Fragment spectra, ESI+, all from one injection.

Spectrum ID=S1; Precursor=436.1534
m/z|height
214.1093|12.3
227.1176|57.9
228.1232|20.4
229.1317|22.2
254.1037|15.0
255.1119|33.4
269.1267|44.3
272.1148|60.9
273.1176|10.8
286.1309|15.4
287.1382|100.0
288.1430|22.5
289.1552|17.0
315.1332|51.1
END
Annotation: Unknown. tR 243 s.

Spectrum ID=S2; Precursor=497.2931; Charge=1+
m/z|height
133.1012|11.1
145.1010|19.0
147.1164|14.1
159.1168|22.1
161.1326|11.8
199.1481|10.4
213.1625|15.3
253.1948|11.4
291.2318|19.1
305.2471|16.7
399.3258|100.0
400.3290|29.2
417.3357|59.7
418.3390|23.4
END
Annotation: Assigned ions: 417.3357 C27H45O3+, 399.3258 C27H43O2+, 159.1168 C12H15+. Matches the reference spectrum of CARP toxin. Formula C27H48O8S, ion [M+H-2H2O]+, structure CC(CCCC(CO)COS(=O)(=O)O)C1CCC2C3C(O)CC4CC(O)CCC4(C)C3CC(O)C12C. No standard was run, so an isomer is possible. Compound class: Lipids and lipid-like molecules > Steroids and steroid derivatives. tR 333 s.

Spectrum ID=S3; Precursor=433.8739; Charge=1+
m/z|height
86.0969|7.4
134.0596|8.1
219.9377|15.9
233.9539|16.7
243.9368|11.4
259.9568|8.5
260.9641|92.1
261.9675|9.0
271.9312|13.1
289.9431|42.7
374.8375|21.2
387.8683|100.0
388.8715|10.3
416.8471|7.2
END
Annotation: Assigned ions: 416.8471 C14H7BrClO2S3+, 387.8683 C13H8BrClNS3+, 374.8375 C12H5BrClOS3+, 134.0596 C8H8NO+. Ion formula C14H10BrClNO2S3+; adduct and structure open. Likely class: Carboxylic acids and derivatives. tR 232 s.

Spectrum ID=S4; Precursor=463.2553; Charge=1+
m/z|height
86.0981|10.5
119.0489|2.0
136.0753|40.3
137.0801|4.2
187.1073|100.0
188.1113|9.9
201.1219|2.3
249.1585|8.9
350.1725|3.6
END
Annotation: Likely formula C23H34N4O6 ([M+H]+, ion C23H35N4O6+). Likely class: Polypeptides. tR 217 s.
Chance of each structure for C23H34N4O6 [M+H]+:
- CCC(C)C(N)C(=O)NC(Cc1ccc(O)cc1)C(=O)N1CCCC1C(=O)NC(C)C(=O)O (in silico): 0.05
- CC(C)CC(N)C(=O)NC(Cc1ccc(O)cc1)C(=O)N1CCCC1C(=O)NC(C)C(=O)O (in silico): 0.05
- not listed: 0.90

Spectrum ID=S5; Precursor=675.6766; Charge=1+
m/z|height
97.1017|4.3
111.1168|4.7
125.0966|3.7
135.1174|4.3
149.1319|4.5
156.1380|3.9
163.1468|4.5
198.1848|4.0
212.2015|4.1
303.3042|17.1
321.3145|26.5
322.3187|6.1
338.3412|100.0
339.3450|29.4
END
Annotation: Fragment formulas: 338.3412 C22H44NO+, 321.3145 C22H41O+, 303.3042 C22H39+, 111.1168 C8H15+. Ion formula C44H87N2O2+; adduct and structure open. Likely class: Fatty Acyls. tR 569 s.

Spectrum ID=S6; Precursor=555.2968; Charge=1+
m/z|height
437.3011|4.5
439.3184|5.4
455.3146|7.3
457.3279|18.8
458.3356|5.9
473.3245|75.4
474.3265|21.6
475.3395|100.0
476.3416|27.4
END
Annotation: [M+Na]+ of C27H48O8S; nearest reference CC(CCCC(C)(O)COS(=O)(=O)O)C1CCC2C3C(O)CC4CC(O)CCC4(C)C3CC(O)C12C, or a close isomer. Compound class: Lipids and lipid-like molecules / Steroids and steroid derivatives. tR 320 s.

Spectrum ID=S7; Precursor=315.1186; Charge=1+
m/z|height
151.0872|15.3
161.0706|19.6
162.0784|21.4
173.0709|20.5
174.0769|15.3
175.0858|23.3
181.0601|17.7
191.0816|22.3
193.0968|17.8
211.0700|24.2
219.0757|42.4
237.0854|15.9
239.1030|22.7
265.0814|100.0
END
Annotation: Main product ions: 265.0814 C12H13N2O5+, 219.0757 C11H11N2O3+, 175.0858 C10H11N2O+. Likely formula C13H18N2O7 ([M+H]+, ion C13H19N2O7+). Likely class: Carboxylic acids and derivatives. tR 204 s.

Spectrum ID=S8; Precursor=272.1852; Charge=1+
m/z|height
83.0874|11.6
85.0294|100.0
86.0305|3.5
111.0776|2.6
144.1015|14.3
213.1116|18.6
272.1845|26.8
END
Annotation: Fragments: 213.1116 C11H17O4+, 144.1015 C7H14NO2+. Level 3: CAR 7:1 | C14H25NO4 | [M+H]+. Double-bond position and branching are not determined. tR 247 s.

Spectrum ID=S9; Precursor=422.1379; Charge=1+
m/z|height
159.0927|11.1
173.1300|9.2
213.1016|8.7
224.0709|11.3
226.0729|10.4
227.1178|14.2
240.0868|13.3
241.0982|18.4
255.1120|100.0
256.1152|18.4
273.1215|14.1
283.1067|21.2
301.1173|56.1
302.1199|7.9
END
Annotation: Main product ions: 301.1173 C16H17N2O4+, 283.1067 C16H15N2O3+, 255.1120 C15H15N2O2+, 240.0868 C11H14NO5+, 227.1178 C14H15N2O+, 224.0709 C14H10NO2+. Likely formula C19H23N3O6S ([M+H]+, ion C19H24N3O6S+). Likely class: Carboxylic acids and derivatives. tR 219 s.

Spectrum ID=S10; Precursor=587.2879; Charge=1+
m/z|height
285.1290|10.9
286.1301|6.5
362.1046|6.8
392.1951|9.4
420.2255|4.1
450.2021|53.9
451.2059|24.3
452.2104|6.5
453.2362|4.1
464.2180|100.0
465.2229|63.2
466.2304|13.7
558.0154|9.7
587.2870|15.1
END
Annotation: Likely formula C33H38N4O6 ([M+H]+, ion C33H39N4O6+). Likely class: Tetrapyrroles and derivatives. tR 299 s.
Chance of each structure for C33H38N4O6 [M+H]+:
- C=CC1=C(C)C(Cc2[nH]c(C=c3[nH]c(=CC4=NC(=O)C(C)C4=CC)c(C)c3CCC(=O)O)c(CCC(=O)O)c2C)NC1=O: 0.30
- not listed: 0.70

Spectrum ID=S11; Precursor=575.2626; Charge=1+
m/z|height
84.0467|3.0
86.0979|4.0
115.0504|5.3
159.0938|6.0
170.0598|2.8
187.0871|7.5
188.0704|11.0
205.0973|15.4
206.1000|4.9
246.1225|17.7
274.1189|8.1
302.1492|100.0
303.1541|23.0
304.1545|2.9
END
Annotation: Fragments: 302.1492 C16H20N3O3+, 274.1189 C14H16N3O3+, 205.0973 C11H13N2O2+, 188.0704 C11H10NO2+, 187.0871 C11H11N2O+, 115.0504 C4H7N2O2+. Ion formula C30H35N6O6+; adduct and structure open. Likely class: Polypeptides. tR 269 s.

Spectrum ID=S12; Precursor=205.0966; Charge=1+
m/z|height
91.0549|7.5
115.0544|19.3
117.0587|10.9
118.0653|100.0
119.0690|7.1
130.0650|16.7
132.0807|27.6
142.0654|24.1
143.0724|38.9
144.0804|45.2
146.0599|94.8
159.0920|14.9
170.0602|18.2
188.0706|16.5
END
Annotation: Peaks explained: 146.0599 C9H8NO+, 144.0804 C10H10N+, 132.0807 C9H10N+, 118.0653 C8H8N+. Neutral formula C11H12N2O2 ([M+H]+); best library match Tryptophan, SMILES NC(Cc1c[nH]c2ccccc12)C(=O)O. Compound class: Organoheterocyclic compounds > Indoles and derivatives. tR 192 s.

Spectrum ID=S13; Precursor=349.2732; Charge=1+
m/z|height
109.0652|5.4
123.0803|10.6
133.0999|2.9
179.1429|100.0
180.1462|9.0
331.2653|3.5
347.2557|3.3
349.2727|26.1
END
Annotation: Assigned ions: 179.1429 C12H19O+, 123.0803 C8H11O+. Ion formula C22H37O3+; adduct and structure open. tR 440 s.

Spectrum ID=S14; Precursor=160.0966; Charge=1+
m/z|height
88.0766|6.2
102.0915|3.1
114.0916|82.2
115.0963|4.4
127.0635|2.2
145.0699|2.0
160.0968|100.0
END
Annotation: Peaks explained: 114.0916 C6H12NO+, 88.0766 C4H10NO+. Likely formula C7H13NO3 ([M+H]+, ion C7H14NO3+). tR 44 s.
Chance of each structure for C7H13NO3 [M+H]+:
- Betonicine, C[N+]1(C)CC(O)CC1C(=O)[O-]: 0.26
- 1-ethyl-4-hydroxypyrrolidine-2-carboxylic acid, CCN1CC(O)CC1C(=O)O: 0.06
- 4-hydroxy-1-methylpiperidine-2-carboxylic acid, CN1CCC(O)CC1C(=O)O: 0.03
- not listed: 0.65

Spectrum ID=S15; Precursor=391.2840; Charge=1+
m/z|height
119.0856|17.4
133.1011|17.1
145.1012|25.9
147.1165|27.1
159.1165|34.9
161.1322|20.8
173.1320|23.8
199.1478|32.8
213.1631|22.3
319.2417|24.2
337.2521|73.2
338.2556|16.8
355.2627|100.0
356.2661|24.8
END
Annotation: Peaks explained: 355.2627 C24H35O2+, 337.2521 C24H33O+, 199.1478 C15H19+, 159.1165 C12H15+. Likely formula C24H38O4 ([M+H]+, ion C24H39O4+). Likely class: Steroids and steroid derivatives. tR 363 s.
Chance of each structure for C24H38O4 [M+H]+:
- 3beta,6beta-Dihydroxychol-4-en-24-oic Acid, CC(CCC(=O)O)C1CCC2C3CC(O)C4=CC(O)CCC4(C)C3CCC12C: 0.06
- 3beta,7beta-Dihydroxychol-5-en-24-oic Acid, CC(CCC(=O)O)C1CCC2C3C(O)C=C4CC(O)CCC4(C)C3CCC12C: 0.06
- not listed: 0.88

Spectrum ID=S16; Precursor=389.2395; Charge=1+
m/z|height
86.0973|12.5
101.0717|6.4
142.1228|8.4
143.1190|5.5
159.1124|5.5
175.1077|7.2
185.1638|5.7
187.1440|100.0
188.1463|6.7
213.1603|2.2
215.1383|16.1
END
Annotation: Likely formula C17H32N4O6 ([M+H]+, ion C17H33N4O6+). tR 212 s.

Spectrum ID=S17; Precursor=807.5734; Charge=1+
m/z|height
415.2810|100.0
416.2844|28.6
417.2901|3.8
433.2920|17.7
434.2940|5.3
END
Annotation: Peaks explained: 433.2920 C24H42NaO5+, 415.2810 C24H40NaO4+. Ion formula C48H80NaO8+; adduct and structure open. Likely class: Steroids and steroid derivatives. tR 382 s.

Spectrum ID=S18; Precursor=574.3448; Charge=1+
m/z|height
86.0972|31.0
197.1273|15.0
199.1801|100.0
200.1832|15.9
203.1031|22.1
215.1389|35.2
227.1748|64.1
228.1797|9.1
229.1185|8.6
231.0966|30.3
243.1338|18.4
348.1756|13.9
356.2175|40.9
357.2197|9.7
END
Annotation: Fragment formulas: 356.2175 C17H30N3O5+, 227.1748 C12H23N2O2+, 199.1801 C11H23N2O+. Likely formula C26H47N5O9 ([M+H]+, ion C26H48N5O9+). tR 238 s.

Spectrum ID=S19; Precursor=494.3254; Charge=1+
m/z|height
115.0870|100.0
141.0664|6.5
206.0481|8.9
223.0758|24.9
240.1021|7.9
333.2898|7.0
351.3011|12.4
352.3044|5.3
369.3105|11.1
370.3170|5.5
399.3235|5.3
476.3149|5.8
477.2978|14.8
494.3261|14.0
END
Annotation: Likely formula C23H47N3O6S ([M+H]+, ion C23H48N3O6S+). Likely class: Carboxylic acids and derivatives. tR 345 s.
Chance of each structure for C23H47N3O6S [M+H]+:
- CCCCCCCCCCCCCC(O)CC(=O)NC(CCCN)C(=O)NCCS(=O)(=O)O (in silico): 0.21
- not listed: 0.79

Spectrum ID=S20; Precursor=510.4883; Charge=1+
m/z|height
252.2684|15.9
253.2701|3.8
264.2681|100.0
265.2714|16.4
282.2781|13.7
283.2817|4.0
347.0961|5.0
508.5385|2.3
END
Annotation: Assigned ions: 282.2781 C18H36NO+, 264.2681 C18H34N+, 252.2684 C17H34N+. Lipid: Cer 18:1;O2/14:0 (C32H63NO3, [M+H]+). Double-bond positions are not determined. tR 619 s.

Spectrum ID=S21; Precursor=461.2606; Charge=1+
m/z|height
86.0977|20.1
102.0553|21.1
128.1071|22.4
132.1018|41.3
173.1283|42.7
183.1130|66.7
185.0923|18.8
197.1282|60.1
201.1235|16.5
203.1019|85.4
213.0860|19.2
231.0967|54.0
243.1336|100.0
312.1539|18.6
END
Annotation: Likely formula C20H36N4O8 ([M+H]+, ion C20H37N4O8+). tR 222 s.
Chance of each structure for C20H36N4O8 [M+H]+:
- CC(C)CC(NC(=O)C(CCC(=O)O)NC(=O)C(NC(=O)C(N)C(C)C)C(C)O)C(=O)O (in silico): 0.09
- CCC(C)C(NC(=O)C(CCC(=O)O)NC(=O)C(NC(=O)C(N)C(C)C)C(C)O)C(=O)O (in silico): 0.06
- not listed: 0.85

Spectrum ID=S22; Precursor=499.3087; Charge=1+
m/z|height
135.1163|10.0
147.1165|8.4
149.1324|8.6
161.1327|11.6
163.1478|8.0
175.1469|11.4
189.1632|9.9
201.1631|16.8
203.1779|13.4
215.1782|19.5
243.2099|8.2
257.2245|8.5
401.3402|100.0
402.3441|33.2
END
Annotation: Peaks explained: 401.3402 C27H45O2+, 201.1631 C15H21+, 161.1327 C12H17+, 135.1163 C10H15+. Ion formula C27H47O6S+; adduct and structure open. Likely class: Steroids and steroid derivatives. tR 367 s.

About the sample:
Species: Kyphosus sandwicensis
Mass spectrometer: maXis
Preparation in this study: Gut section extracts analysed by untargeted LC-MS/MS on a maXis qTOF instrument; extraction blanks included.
Sample: setting: farmed; material: gut (foregut or midgut); treatment: mixed Sargassum and Gracilaria diet
Dataset: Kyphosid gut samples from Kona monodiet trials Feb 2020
